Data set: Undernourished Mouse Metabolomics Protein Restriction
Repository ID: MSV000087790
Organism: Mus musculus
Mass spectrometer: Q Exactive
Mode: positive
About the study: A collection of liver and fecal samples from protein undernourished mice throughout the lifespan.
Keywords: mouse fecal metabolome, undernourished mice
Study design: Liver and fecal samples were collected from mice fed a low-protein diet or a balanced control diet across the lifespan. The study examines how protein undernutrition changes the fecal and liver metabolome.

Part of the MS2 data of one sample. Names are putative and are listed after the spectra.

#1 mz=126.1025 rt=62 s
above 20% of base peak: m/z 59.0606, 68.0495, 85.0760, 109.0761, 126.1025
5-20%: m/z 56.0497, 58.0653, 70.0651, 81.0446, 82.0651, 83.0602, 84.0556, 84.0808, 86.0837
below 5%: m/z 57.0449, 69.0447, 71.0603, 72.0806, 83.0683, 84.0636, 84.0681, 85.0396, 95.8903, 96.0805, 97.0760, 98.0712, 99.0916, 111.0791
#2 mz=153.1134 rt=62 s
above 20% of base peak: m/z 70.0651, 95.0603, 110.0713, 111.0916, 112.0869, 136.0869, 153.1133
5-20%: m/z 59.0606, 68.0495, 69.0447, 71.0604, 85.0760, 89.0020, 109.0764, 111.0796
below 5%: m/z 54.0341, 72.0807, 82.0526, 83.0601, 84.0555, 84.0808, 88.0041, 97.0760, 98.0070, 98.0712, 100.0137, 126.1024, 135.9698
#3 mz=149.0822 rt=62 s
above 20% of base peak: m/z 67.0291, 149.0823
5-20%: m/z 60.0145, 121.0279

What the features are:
1 (126.1025): Composition C6H12N3+; not identified further.
2 (153.1134): Composition C7H13N4+; not identified further.
3 (149.0822): Ion C7H9N4+, likely [M+H]+ of C7H8N4; structure open. (p = 0.92).
Possible structures for C7H8N4 [M+H]+ (probability): 4-amino-2-ethylpyrimidine-5-carbonitrile, CCc1ncc(C#N)c(N)n1: 0.07; 3,4-dimethylpyrazolo[5,1-c][1,2,4]triazine, Cc1nnc2ccnn2c1C: 0.04; 6-(ethylamino)pyrazine-2-carbonitrile, CCNc1cncc(C#N)n1: 0.04; something else: 0.85
